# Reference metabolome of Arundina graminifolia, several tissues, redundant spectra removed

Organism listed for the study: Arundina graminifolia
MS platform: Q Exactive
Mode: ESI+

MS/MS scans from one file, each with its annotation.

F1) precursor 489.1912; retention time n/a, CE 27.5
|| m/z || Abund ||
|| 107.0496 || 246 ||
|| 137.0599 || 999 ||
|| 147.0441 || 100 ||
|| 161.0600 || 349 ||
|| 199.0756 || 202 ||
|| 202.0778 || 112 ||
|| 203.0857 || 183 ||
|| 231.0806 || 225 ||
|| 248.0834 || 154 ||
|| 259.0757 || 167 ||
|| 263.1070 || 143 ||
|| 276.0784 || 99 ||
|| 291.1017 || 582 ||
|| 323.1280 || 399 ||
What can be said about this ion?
Ion formula C29H29O7+; adduct and structure open. Confidence 0.96.
Peak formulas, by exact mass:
  m/z 107.0496 C7H7O+
  m/z 137.0599 C8H9O2+
  m/z 147.0441 C9H7O2+
  m/z 161.0600 C10H9O2+
  m/z 199.0756 C13H11O2+
  m/z 202.0778 C16H10+•
  m/z 203.0857 C16H11+
  m/z 231.0806 C17H11O+
  m/z 248.0834 C17H12O2+•
  m/z 259.0757 C18H11O2+
  m/z 263.1070 C18H15O2+
  m/z 291.1017 C19H15O3+
  m/z 323.1280 C20H19O4+

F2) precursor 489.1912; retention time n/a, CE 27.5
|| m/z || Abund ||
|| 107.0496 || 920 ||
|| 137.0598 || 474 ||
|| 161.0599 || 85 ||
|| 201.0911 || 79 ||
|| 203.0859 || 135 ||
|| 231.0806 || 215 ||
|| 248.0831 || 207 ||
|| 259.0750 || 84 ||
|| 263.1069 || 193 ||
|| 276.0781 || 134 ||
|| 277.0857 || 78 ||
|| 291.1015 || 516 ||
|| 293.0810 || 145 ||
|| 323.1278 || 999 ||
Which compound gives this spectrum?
Ion formula C29H29O7+; adduct and structure open. Confidence 0.96.
Peak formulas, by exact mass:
  m/z 107.0496 C7H7O+
  m/z 137.0598 C8H9O2+
  m/z 161.0599 C10H9O2+
  m/z 201.0911 C13H13O2+
  m/z 203.0859 C16H11+
  m/z 231.0806 C17H11O+
  m/z 248.0831 C17H12O2+•
  m/z 263.1069 C18H15O2+
  m/z 276.0781 C18H12O3+•
  m/z 277.0857 C18H13O3+
  m/z 291.1015 C19H15O3+
  m/z 293.0810 C18H13O4+
  m/z 323.1278 C20H19O4+

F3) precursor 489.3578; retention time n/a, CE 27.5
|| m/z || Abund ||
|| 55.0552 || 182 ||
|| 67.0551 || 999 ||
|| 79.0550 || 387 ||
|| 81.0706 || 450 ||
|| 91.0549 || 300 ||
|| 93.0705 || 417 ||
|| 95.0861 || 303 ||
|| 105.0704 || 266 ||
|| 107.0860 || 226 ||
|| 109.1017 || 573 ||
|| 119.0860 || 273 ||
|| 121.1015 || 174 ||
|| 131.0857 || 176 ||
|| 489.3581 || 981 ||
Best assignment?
Ion formula C30H49O5+; adduct and structure open. Confidence 1.00.
Peak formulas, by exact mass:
  m/z 55.0552 C4H7+
  m/z 67.0551 C5H7+
  m/z 79.0550 C6H7+
  m/z 81.0706 C6H9+
  m/z 91.0549 C7H7+
  m/z 93.0705 C7H9+
  m/z 95.0861 C7H11+
  m/z 105.0704 C8H9+
  m/z 107.0860 C8H11+
  m/z 109.1017 C8H13+
  m/z 119.0860 C9H11+
  m/z 121.1015 C9H13+
  m/z 131.0857 C10H11+
  m/z 489.3581 C30H49O5+ precursor

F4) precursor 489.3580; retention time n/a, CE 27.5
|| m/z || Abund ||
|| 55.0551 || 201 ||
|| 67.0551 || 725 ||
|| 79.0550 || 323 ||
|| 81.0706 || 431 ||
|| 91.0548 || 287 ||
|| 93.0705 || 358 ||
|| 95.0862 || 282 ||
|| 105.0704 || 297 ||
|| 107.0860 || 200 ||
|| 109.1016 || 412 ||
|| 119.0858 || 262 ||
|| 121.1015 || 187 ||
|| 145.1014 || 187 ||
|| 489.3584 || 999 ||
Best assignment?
Ion formula C30H49O5+; adduct and structure open. Confidence 1.00.
Peak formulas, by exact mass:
  m/z 55.0551 C4H7+
  m/z 67.0551 C5H7+
  m/z 79.0550 C6H7+
  m/z 81.0706 C6H9+
  m/z 91.0548 C7H7+
  m/z 93.0705 C7H9+
  m/z 95.0862 C7H11+
  m/z 105.0704 C8H9+
  m/z 107.0860 C8H11+
  m/z 109.1016 C8H13+
  m/z 119.0858 C9H11+
  m/z 121.1015 C9H13+
  m/z 145.1014 C11H13+
  m/z 489.3584 C30H49O5+ precursor

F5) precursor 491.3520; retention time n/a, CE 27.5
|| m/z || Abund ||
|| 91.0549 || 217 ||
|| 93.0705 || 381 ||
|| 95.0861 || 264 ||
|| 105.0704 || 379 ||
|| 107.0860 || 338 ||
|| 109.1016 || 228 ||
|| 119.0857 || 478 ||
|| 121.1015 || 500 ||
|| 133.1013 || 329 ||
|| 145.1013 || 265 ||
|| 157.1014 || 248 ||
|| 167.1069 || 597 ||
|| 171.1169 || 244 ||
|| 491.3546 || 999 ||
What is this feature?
Ion formula C33H47O3+; adduct and structure open. Confidence 0.95.
Peak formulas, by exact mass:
  m/z 91.0549 C7H7+
  m/z 93.0705 C7H9+
  m/z 95.0861 C7H11+
  m/z 105.0704 C8H9+
  m/z 107.0860 C8H11+
  m/z 109.1016 C8H13+
  m/z 119.0857 C9H11+
  m/z 121.1015 C9H13+
  m/z 133.1013 C10H13+
  m/z 145.1013 C11H13+
  m/z 157.1014 C12H13+
  m/z 167.1069 C10H15O2+
  m/z 171.1169 C13H15+
  m/z 491.3546 C33H47O3+ precursor

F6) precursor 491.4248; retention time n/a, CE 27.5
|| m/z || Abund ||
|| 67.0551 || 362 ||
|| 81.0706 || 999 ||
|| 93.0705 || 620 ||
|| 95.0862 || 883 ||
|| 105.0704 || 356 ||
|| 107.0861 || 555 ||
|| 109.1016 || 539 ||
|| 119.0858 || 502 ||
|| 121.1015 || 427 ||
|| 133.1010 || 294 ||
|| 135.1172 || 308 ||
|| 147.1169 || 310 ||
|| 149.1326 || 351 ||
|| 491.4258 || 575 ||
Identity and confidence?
Formula only (level 4): ion C35H55O+; adduct uncertain.
Peak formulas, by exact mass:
  m/z 67.0551 C5H7+
  m/z 81.0706 C6H9+
  m/z 93.0705 C7H9+
  m/z 95.0862 C7H11+
  m/z 105.0704 C8H9+
  m/z 107.0861 C8H11+
  m/z 109.1016 C8H13+
  m/z 119.0858 C9H11+
  m/z 121.1015 C9H13+
  m/z 133.1010 C10H13+
  m/z 135.1172 C10H15+
  m/z 147.1169 C11H15+
  m/z 149.1326 C11H17+
  m/z 491.4258 C35H55O+ precursor

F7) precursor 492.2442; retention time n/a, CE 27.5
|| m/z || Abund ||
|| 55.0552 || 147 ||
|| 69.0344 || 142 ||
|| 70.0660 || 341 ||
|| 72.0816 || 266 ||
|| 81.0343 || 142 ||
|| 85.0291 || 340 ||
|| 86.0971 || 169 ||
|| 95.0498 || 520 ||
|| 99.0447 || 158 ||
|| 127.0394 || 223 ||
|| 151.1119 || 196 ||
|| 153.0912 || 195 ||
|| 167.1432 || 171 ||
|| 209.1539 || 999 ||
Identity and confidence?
Ion formula C22H38NO11+; adduct and structure open. Confidence 0.99.
Peak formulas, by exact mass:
  m/z 55.0552 C4H7+
  m/z 69.0344 C4H5O+
  m/z 81.0343 C5H5O+
  m/z 85.0291 C4H5O2+
  m/z 95.0498 C6H7O+
  m/z 99.0447 C5H7O2+
  m/z 127.0394 C6H7O3+
  m/z 151.1119 C10H15O+
  m/z 153.0912 C9H13O2+
  m/z 167.1432 C11H19O+
  m/z 209.1539 C13H21O2+

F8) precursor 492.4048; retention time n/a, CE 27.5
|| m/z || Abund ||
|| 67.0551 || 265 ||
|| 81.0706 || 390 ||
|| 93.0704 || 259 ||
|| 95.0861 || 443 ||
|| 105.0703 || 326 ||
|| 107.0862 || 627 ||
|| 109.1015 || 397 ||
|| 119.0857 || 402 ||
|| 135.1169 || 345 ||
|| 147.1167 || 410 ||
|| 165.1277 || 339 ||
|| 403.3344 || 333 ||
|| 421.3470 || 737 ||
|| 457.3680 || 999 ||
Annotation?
Ion formula C30H54NO4+; adduct and structure open. Confidence 0.99.
Peak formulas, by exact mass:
  m/z 67.0551 C5H7+
  m/z 81.0706 C6H9+
  m/z 93.0704 C7H9+
  m/z 95.0861 C7H11+
  m/z 105.0703 C8H9+
  m/z 107.0862 C8H11+
  m/z 109.1015 C8H13+
  m/z 119.0857 C9H11+
  m/z 135.1169 C10H15+
  m/z 147.1167 C11H15+
  m/z 165.1277 C11H17O+
  m/z 421.3470 C30H45O+ loss of H9NO3
  m/z 457.3680 C30H49O3+ loss of H2O + NH3

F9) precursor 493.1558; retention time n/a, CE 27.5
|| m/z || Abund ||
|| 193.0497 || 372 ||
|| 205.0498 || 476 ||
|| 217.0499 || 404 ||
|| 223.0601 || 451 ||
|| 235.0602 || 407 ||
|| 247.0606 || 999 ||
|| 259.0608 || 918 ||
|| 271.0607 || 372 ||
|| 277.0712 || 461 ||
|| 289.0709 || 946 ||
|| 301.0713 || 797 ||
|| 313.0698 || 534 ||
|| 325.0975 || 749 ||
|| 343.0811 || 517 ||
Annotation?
Ion C20H29O14+, likely [M+H]+ of C20H28O14; structure open. Confidence 0.99.
Peak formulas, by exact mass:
  m/z 193.0497 C10H9O4+
  m/z 205.0498 C11H9O4+
  m/z 217.0499 C12H9O4+
  m/z 223.0601 C11H11O5+
  m/z 235.0602 C12H11O5+
  m/z 247.0606 C13H11O5+
  m/z 259.0608 C14H11O5+
  m/z 271.0607 C15H11O5+
  m/z 343.0811 C18H15O7+
Candidates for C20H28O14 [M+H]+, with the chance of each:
  CC(=O)c1c(O)c(C2OC(CO)C(O)C(O)C2O)c(O)c(C2OC(CO)C(O)C(O)C2O)c1O (49%)
  other (51%)

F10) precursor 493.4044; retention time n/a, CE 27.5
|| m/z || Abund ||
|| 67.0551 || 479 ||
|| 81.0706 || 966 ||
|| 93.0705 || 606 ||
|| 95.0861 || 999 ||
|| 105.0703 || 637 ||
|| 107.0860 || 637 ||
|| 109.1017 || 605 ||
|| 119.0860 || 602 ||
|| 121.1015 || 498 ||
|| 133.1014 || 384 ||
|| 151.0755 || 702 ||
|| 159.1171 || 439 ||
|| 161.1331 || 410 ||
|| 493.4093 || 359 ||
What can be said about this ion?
Ion formula C34H53O2+; adduct and structure open. Confidence 0.99.
Peak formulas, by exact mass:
  m/z 67.0551 C5H7+
  m/z 81.0706 C6H9+
  m/z 93.0705 C7H9+
  m/z 95.0861 C7H11+
  m/z 105.0703 C8H9+
  m/z 107.0860 C8H11+
  m/z 109.1017 C8H13+
  m/z 119.0860 C9H11+
  m/z 121.1015 C9H13+
  m/z 133.1014 C10H13+
  m/z 151.0755 C9H11O2+
  m/z 159.1171 C12H15+
  m/z 161.1331 C12H17+
  m/z 493.4093 C34H53O2+ precursor

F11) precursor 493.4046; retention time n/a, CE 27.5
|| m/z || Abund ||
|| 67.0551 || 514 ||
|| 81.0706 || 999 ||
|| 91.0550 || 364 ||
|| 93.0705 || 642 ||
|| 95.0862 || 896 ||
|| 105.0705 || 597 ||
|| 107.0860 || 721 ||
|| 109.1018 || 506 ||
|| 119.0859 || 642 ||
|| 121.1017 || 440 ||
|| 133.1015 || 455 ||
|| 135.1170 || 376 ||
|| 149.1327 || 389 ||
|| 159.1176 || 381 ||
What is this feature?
Ion C34H53O2+, likely [M+H]+ of C34H52O2; structure open. Confidence 0.83.
Peak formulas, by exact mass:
  m/z 67.0551 C5H7+
  m/z 81.0706 C6H9+
  m/z 91.0550 C7H7+
  m/z 93.0705 C7H9+
  m/z 95.0862 C7H11+
  m/z 105.0705 C8H9+
  m/z 107.0860 C8H11+
  m/z 109.1018 C8H13+
  m/z 119.0859 C9H11+
  m/z 121.1017 C9H13+
  m/z 133.1015 C10H13+
  m/z 135.1170 C10H15+
  m/z 149.1327 C11H17+
  m/z 159.1176 C12H15+

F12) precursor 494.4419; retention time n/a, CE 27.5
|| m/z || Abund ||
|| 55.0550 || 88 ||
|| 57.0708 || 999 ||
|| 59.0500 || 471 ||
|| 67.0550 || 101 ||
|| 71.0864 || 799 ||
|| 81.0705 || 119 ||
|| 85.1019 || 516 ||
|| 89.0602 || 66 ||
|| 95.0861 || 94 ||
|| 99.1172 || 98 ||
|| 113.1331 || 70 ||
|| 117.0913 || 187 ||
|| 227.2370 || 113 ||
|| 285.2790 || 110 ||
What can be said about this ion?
Ion C27H60NO6+, likely [M+NH4]+ of C27H56O6; structure open. Class: Organooxygen compounds. Confidence 0.97.
Peak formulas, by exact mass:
  m/z 55.0550 C4H7+
  m/z 57.0708 C4H9+
  m/z 59.0500 C3H7O+
  m/z 67.0550 C5H7+
  m/z 71.0864 C5H11+
  m/z 81.0705 C6H9+
  m/z 85.1019 C6H13+
  m/z 95.0861 C7H11+
  m/z 99.1172 C7H15+
  m/z 113.1331 C8H17+
  m/z 117.0913 C6H13O2+
  m/z 227.2370 C15H31O+
Candidates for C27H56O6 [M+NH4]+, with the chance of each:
  CCCCCCCCCCCCOCC(C)OCC(C)OCC(C)OCC(C)OCC(C)O (in silico) (19%)
  CCCCCCCCCCCCOC(C)COC(C)COC(C)COC(C)COC(C)CO (12%)
  other (69%)

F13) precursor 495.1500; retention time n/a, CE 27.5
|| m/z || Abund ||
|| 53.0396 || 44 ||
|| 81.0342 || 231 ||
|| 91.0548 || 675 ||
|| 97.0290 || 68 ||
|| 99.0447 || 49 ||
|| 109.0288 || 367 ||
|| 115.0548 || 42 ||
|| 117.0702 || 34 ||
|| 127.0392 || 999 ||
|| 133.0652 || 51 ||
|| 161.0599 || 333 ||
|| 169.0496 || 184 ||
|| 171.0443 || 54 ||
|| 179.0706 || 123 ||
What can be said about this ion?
Ion formula C23H27O12+; adduct and structure open. Class: Carboxylic acids and derivatives. Confidence 0.95.
Peak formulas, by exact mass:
  m/z 53.0396 C4H5+
  m/z 81.0342 C5H5O+
  m/z 91.0548 C7H7+
  m/z 97.0290 C5H5O2+
  m/z 99.0447 C5H7O2+
  m/z 109.0288 C6H5O2+
  m/z 115.0548 C9H7+
  m/z 127.0392 C6H7O3+
  m/z 133.0652 C9H9O+
  m/z 161.0599 C10H9O2+
  m/z 169.0496 C8H9O4+
  m/z 171.0443 C11H7O2+
  m/z 179.0706 C10H11O3+

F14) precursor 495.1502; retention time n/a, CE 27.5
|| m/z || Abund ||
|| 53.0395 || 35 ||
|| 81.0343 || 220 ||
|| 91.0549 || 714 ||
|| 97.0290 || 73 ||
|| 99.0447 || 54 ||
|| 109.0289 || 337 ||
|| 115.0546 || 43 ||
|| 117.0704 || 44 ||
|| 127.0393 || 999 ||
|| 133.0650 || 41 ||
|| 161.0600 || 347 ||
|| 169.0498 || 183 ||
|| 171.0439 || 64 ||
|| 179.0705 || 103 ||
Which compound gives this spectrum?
Ion formula C23H27O12+; adduct and structure open. Confidence 0.95.
Peak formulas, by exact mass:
  m/z 81.0343 C5H5O+
  m/z 91.0549 C7H7+
  m/z 97.0290 C5H5O2+
  m/z 99.0447 C5H7O2+
  m/z 109.0289 C6H5O2+
  m/z 115.0546 C9H7+
  m/z 117.0704 C9H9+
  m/z 127.0393 C6H7O3+
  m/z 133.0650 C9H9O+
  m/z 161.0600 C10H9O2+
  m/z 169.0498 C8H9O4+
  m/z 171.0439 C11H7O2+
  m/z 179.0705 C10H11O3+

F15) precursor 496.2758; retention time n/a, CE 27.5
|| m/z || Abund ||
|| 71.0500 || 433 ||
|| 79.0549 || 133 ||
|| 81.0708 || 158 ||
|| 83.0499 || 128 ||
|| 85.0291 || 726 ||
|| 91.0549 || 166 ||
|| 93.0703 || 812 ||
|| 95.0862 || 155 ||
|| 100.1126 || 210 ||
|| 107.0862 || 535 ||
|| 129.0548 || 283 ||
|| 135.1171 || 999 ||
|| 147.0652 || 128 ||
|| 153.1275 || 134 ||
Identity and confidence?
Ion formula C22H42NO11+; adduct and structure open. Confidence 1.00.
Peak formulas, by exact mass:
  m/z 71.0500 C4H7O+
  m/z 79.0549 C6H7+
  m/z 81.0708 C6H9+
  m/z 83.0499 C5H7O+
  m/z 85.0291 C4H5O2+
  m/z 91.0549 C7H7+
  m/z 93.0703 C7H9+
  m/z 95.0862 C7H11+
  m/z 107.0862 C8H11+
  m/z 129.0548 C6H9O3+
  m/z 135.1171 C10H15+
  m/z 147.0652 C6H11O4+
  m/z 153.1275 C10H17O+

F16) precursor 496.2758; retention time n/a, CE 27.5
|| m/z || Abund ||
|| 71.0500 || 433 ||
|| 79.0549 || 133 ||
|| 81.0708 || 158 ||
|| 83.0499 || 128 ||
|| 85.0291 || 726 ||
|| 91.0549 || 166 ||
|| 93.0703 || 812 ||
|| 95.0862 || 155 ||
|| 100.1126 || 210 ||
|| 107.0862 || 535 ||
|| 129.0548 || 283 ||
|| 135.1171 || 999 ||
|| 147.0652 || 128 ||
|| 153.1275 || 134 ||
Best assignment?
Ion formula C22H42NO11+; adduct and structure open. Confidence 1.00.
Peak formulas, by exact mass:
  m/z 71.0500 C4H7O+
  m/z 79.0549 C6H7+
  m/z 81.0708 C6H9+
  m/z 83.0499 C5H7O+
  m/z 85.0291 C4H5O2+
  m/z 91.0549 C7H7+
  m/z 93.0703 C7H9+
  m/z 95.0862 C7H11+
  m/z 107.0862 C8H11+
  m/z 129.0548 C6H9O3+
  m/z 135.1171 C10H15+
  m/z 147.0652 C6H11O4+
  m/z 153.1275 C10H17O+

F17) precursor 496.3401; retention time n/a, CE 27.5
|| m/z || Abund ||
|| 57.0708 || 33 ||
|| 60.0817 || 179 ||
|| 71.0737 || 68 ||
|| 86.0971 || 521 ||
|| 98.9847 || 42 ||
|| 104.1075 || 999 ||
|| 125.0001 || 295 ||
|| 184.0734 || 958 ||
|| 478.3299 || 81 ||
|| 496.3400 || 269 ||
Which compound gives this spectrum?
Fragments are those of a lysophosphatidylcholine. Mass fits LPC 16:0, C24H50NO7P, as [M+H]+. Branching and the place of the chain on the backbone are not determined.
Peak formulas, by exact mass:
  m/z 60.0817 C3H10N+
  m/z 86.0971 C5H12N+
  m/z 98.9847 H4O4P+
  m/z 104.1075 C5H14NO+
  m/z 125.0001 C2H6O4P+
  m/z 184.0734 C5H15NO4P+
  m/z 478.3299 C24H49NO6P+ loss of H2O
  m/z 496.3400 C24H51NO7P+ precursor

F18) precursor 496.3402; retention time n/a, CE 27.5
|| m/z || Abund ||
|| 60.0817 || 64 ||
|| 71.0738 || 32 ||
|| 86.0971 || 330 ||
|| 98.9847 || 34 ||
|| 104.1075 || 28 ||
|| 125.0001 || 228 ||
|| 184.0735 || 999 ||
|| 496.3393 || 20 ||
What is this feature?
Level 3: LPC 16:0 | C24H50NO7P | [M+H]+. Branching and the place of the chain on the backbone are not determined.
Peak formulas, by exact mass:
  m/z 60.0817 C3H10N+
  m/z 86.0971 C5H12N+
  m/z 125.0001 C2H6O4P+
  m/z 184.0735 C5H15NO4P+
  m/z 496.3393 C24H51NO7P+ precursor

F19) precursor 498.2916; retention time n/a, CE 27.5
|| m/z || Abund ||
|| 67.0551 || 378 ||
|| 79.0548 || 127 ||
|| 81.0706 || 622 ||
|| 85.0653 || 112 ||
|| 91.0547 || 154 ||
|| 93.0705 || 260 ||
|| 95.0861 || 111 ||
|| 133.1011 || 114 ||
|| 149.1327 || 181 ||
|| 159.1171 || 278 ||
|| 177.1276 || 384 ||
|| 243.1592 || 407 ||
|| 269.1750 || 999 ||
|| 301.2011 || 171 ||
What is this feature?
Ion C22H44NO11+, likely [M+NH4]+ of C22H40O11; structure open. Confidence 0.96.
Peak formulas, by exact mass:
  m/z 67.0551 C5H7+
  m/z 79.0548 C6H7+
  m/z 81.0706 C6H9+
  m/z 85.0653 C5H9O+
  m/z 91.0547 C7H7+
  m/z 93.0705 C7H9+
  m/z 95.0861 C7H11+
  m/z 133.1011 C10H13+
  m/z 149.1327 C11H17+
  m/z 159.1171 C12H15+
  m/z 177.1276 C12H17O+
  m/z 243.1592 C13H23O4+
  m/z 269.1750 C15H25O4+
  m/z 301.2011 C16H29O5+

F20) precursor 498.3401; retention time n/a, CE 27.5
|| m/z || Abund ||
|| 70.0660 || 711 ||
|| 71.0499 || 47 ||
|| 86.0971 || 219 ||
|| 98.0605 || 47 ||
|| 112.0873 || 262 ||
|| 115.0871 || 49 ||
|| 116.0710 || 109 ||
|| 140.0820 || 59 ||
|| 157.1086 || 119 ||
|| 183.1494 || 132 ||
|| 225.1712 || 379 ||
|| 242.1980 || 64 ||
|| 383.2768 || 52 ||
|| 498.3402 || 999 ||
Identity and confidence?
Ion C23H44N7O5+, likely [M+H]+ of C23H43N7O5; structure open. Confidence 0.98.
Peak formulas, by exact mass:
  m/z 70.0660 C4H8N+
  m/z 71.0499 C4H7O+
  m/z 86.0971 C5H12N+
  m/z 98.0605 C5H8NO+
  m/z 112.0873 C5H10N3+
  m/z 115.0871 C5H11N2O+
  m/z 116.0710 C5H10NO2+
  m/z 140.0820 C6H10N3O+
  m/z 157.1086 C6H13N4O+
  m/z 183.1494 C10H19N2O+
  m/z 225.1712 C11H21N4O+
  m/z 242.1980 C11H24N5O+
  m/z 383.2768 C18H35N6O3+
  m/z 498.3402 C23H44N7O5+ precursor

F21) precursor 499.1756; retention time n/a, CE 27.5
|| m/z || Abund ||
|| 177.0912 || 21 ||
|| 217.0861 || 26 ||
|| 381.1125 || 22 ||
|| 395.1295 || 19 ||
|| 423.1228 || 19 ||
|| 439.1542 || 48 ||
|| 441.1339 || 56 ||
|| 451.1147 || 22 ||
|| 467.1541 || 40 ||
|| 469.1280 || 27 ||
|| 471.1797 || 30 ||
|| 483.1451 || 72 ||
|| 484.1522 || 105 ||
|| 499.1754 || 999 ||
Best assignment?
Ion formula C30H27O7+; adduct and structure open. Confidence 0.91.
Peak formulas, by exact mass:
  m/z 177.0912 C11H13O2+
  m/z 217.0861 C13H13O3+
  m/z 381.1125 C25H17O4+
  m/z 395.1295 C26H19O4+
  m/z 423.1228 C27H19O5+ loss of C3H8O2
  m/z 439.1542 C28H23O5+ loss of C2H4O2
  m/z 441.1339 C27H21O6+ loss of C3H6O
  m/z 469.1280 C28H21O7+ loss of C2H6
  m/z 483.1451 C29H23O7+ loss of CH4
  m/z 484.1522 C29H24O7+•
  m/z 499.1754 C30H27O7+ precursor

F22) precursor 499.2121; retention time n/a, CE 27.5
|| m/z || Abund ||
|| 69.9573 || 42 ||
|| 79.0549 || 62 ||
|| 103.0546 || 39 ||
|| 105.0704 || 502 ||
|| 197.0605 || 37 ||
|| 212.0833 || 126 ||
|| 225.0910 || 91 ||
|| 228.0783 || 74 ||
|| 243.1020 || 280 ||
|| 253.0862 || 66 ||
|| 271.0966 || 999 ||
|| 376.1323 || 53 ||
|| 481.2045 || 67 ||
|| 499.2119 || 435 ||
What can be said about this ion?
Precursor ion composition C31H31O6+; no structure assigned.
Peak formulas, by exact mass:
  m/z 79.0549 C6H7+
  m/z 105.0704 C8H9+
  m/z 212.0833 C14H12O2+•
  m/z 225.0910 C15H13O2+
  m/z 243.1020 C15H15O3+
  m/z 253.0862 C16H13O3+
  m/z 271.0966 C16H15O4+
  m/z 499.2119 C31H31O6+ precursor

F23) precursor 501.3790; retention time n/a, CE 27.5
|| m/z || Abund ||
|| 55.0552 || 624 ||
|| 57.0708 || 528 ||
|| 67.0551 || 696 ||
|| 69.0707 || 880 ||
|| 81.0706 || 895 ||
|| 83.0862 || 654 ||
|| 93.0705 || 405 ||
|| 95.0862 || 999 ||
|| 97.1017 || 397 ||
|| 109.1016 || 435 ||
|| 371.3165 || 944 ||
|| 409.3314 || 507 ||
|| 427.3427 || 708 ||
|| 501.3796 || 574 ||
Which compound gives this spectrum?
Level 4: C28H52O7 | [M+H]+.
Peak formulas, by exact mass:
  m/z 55.0552 C4H7+
  m/z 57.0708 C4H9+
  m/z 67.0551 C5H7+
  m/z 69.0707 C5H9+
  m/z 81.0706 C6H9+
  m/z 83.0862 C6H11+
  m/z 93.0705 C7H9+
  m/z 95.0862 C7H11+
  m/z 97.1017 C7H13+
  m/z 109.1016 C8H13+
  m/z 371.3165 C22H43O4+
  m/z 409.3314 C25H45O4+ loss of C3H8O3
  m/z 427.3427 C25H47O5+ loss of C3H6O2
  m/z 501.3796 C28H53O7+ precursor

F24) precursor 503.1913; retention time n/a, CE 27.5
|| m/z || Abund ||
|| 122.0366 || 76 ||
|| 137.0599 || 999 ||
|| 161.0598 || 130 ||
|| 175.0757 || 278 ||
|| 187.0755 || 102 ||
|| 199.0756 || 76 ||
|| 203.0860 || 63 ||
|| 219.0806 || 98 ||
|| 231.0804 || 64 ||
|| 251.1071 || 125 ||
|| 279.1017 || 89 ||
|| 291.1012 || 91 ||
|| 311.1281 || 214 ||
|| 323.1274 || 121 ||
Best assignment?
Dehydrodiconiferyl alcohol 4-O-beta-D-glucopyranoside, C26H32O11, [M+H-H2O]+, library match (level 2). SMILES COc1cc(C2Oc3c(OC)cc(C=CCO)cc3C2CO)ccc1OC1OC(CO)C(O)C(O)C1O Isomers are not excluded.
Peak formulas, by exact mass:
  m/z 137.0599 C8H9O2+
  m/z 161.0598 C10H9O2+
  m/z 175.0757 C11H11O2+
  m/z 187.0755 C12H11O2+
  m/z 199.0756 C13H11O2+
  m/z 203.0860 C16H11+
  m/z 219.0806 C16H11O+
  m/z 231.0804 C17H11O+
  m/z 251.1071 C17H15O2+
  m/z 279.1017 C18H15O3+
  m/z 311.1281 C19H19O4+

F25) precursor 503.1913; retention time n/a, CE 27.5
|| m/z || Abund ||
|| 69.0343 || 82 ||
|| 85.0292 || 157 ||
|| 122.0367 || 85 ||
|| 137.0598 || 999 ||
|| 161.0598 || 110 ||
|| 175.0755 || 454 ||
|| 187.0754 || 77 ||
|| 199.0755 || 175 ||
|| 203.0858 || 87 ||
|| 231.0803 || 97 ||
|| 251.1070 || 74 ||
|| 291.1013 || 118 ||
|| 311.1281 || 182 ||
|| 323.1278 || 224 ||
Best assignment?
Ion formula C26H31O10+; adduct and structure open. Confidence 1.00.
Peak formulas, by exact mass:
  m/z 69.0343 C4H5O+
  m/z 85.0292 C4H5O2+
  m/z 137.0598 C8H9O2+
  m/z 161.0598 C10H9O2+
  m/z 175.0755 C11H11O2+
  m/z 187.0754 C12H11O2+
  m/z 199.0755 C13H11O2+
  m/z 203.0858 C16H11+
  m/z 231.0803 C17H11O+
  m/z 251.1070 C17H15O2+
  m/z 311.1281 C19H19O4+
  m/z 323.1278 C20H19O4+

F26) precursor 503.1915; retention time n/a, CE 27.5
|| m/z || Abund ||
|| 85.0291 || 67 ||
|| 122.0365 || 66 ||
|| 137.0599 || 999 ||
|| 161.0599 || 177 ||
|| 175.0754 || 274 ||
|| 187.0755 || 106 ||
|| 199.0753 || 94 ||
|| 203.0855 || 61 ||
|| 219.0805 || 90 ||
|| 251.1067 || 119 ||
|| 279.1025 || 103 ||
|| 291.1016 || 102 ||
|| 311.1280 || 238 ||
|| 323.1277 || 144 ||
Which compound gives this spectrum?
[M+H-H2O]+, C26H32O11, COc1cc(C2Oc3c(OC)cc(C=CCO)cc3C2CO)ccc1OC1OC(CO)C(O)C(O)C1O, Dehydrodiconiferyl alcohol 4-O-beta-D-glucopyranoside [level 2] Regioisomers cannot be ruled out by MS2.
Peak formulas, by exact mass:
  m/z 85.0291 C4H5O2+
  m/z 137.0599 C8H9O2+
  m/z 161.0599 C10H9O2+
  m/z 175.0754 C11H11O2+
  m/z 187.0755 C12H11O2+
  m/z 199.0753 C13H11O2+
  m/z 203.0855 C16H11+
  m/z 219.0805 C16H11O+
  m/z 251.1067 C17H15O2+
  m/z 279.1025 C18H15O3+
  m/z 291.1016 C19H15O3+
  m/z 311.1280 C19H19O4+
  m/z 323.1277 C20H19O4+

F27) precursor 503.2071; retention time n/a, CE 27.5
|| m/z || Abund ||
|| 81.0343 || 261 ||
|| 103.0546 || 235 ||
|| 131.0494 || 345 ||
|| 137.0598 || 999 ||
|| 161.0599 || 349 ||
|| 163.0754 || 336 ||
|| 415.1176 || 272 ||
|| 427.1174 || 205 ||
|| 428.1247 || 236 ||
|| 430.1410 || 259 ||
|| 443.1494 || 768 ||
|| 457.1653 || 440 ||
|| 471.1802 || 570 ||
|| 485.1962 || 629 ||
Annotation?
Best ion formula, uncertain: C30H31O7+. Confidence 0.80.
Peak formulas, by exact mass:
  m/z 81.0343 C5H5O+
  m/z 103.0546 C8H7+
  m/z 131.0494 C9H7O+
  m/z 137.0598 C8H9O2+
  m/z 161.0599 C10H9O2+
  m/z 163.0754 C10H11O2+
  m/z 415.1176 C25H19O6+ loss of C5H12O
  m/z 430.1410 C26H22O6+•
  m/z 443.1494 C27H23O6+ loss of C3H8O
  m/z 457.1653 C28H25O6+ loss of C2H6O
  m/z 471.1802 C29H27O6+ loss of CH4O
  m/z 485.1962 C30H29O6+ loss of H2O

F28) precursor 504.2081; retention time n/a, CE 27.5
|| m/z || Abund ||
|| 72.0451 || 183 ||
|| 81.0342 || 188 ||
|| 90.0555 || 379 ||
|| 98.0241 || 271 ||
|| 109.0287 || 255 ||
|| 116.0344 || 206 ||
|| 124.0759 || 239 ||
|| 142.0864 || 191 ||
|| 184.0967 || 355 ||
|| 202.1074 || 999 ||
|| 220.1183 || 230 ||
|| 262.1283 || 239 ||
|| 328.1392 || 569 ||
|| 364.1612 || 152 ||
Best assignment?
Ion C22H34NO12+, likely [M+H]+ of C22H33NO12; structure open. Confidence 0.97.
Peak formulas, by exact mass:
  m/z 72.0451 C3H6NO+
  m/z 81.0342 C5H5O+
  m/z 90.0555 C3H8NO2+
  m/z 98.0241 C4H4NO2+
  m/z 109.0287 C6H5O2+
  m/z 116.0344 C4H6NO3+
  m/z 124.0759 C7H10NO+
  m/z 142.0864 C7H12NO2+
  m/z 184.0967 C9H14NO3+
  m/z 202.1074 C9H16NO4+
  m/z 220.1183 C9H18NO5+
  m/z 262.1283 C11H20NO6+
  m/z 328.1392 C15H22NO7+
  m/z 364.1612 C15H26NO9+

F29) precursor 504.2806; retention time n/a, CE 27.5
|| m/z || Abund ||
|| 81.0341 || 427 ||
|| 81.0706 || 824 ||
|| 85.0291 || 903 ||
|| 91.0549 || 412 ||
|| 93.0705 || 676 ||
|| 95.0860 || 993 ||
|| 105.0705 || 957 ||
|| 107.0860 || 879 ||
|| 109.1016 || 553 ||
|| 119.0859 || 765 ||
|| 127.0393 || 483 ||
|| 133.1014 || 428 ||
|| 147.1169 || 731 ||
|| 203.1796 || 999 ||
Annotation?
Ion C24H42NO10+, likely [M+NH4]+ of C24H38O10; structure open. Confidence 0.97.
Peak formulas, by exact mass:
  m/z 81.0341 C5H5O+
  m/z 81.0706 C6H9+
  m/z 85.0291 C4H5O2+
  m/z 91.0549 C7H7+
  m/z 93.0705 C7H9+
  m/z 95.0860 C7H11+
  m/z 105.0705 C8H9+
  m/z 107.0860 C8H11+
  m/z 109.1016 C8H13+
  m/z 119.0859 C9H11+
  m/z 127.0393 C6H7O3+
  m/z 133.1014 C10H13+
  m/z 147.1169 C11H15+
  m/z 203.1796 C15H23+

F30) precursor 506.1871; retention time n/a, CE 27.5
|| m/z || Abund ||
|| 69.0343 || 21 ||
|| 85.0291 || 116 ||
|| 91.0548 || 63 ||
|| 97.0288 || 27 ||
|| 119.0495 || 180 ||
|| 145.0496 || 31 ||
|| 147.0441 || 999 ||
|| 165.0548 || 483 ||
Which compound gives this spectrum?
Ion C21H32NO13+, likely [M+NH4]+ of C21H28O13; structure open. Confidence 1.00.
Peak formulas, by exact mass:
  m/z 85.0291 C4H5O2+
  m/z 91.0548 C7H7+
  m/z 119.0495 C8H7O+
  m/z 147.0441 C9H7O2+
  m/z 165.0548 C9H9O3+
Candidates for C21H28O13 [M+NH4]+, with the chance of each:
  O=C(C=Cc1ccc(OC2OC(CO)C(O)C(O)C2O)cc1)OC1OC(CO)C(O)C(O)C1O (in silico) (20%)
  other (80%)

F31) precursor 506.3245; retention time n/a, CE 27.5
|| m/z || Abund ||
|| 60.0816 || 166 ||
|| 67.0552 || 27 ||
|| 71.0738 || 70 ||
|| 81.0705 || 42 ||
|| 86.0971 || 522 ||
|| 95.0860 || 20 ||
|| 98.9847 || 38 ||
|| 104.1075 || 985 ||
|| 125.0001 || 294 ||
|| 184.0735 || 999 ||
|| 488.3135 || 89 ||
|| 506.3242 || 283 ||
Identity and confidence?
Fragments are those of a lysophosphatidylcholine. Mass fits LPC 17:2, C25H48NO7P, as [M+H]+. Double-bond position and branching are not determined.
Peak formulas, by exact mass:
  m/z 60.0816 C3H10N+
  m/z 81.0705 C6H9+
  m/z 86.0971 C5H12N+
  m/z 104.1075 C5H14NO+
  m/z 125.0001 C2H6O4P+
  m/z 184.0735 C5H15NO4P+
  m/z 488.3135 C25H47NO6P+ loss of H2O
  m/z 506.3242 C25H49NO7P+ precursor

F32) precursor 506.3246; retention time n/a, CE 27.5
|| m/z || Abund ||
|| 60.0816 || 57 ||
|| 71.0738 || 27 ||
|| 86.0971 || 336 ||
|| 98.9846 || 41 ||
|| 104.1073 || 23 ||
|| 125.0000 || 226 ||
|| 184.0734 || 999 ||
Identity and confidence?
lysophosphatidylcholine; LPC 17:2; C25H48NO7P; [M+H]+.
Peak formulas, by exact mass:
  m/z 60.0816 C3H10N+
  m/z 86.0971 C5H12N+
  m/z 98.9846 H4O4P+
  m/z 125.0000 C2H6O4P+
  m/z 184.0734 C5H15NO4P+

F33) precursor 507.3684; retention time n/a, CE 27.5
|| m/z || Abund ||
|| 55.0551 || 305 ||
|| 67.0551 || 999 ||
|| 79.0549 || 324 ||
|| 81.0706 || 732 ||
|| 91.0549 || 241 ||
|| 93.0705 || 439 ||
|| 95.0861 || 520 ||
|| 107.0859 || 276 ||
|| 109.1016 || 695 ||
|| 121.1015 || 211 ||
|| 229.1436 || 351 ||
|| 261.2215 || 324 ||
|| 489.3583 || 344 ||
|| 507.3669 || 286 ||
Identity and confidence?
Ion formula C30H51O6+; adduct and structure open. Confidence 0.99.
Peak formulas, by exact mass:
  m/z 55.0551 C4H7+
  m/z 67.0551 C5H7+
  m/z 79.0549 C6H7+
  m/z 81.0706 C6H9+
  m/z 91.0549 C7H7+
  m/z 93.0705 C7H9+
  m/z 95.0861 C7H11+
  m/z 107.0859 C8H11+
  m/z 109.1016 C8H13+
  m/z 121.1015 C9H13+
  m/z 229.1436 C12H21O4+
  m/z 261.2215 C18H29O+
  m/z 489.3583 C30H49O5+ loss of H2O
  m/z 507.3669 C30H51O6+ precursor
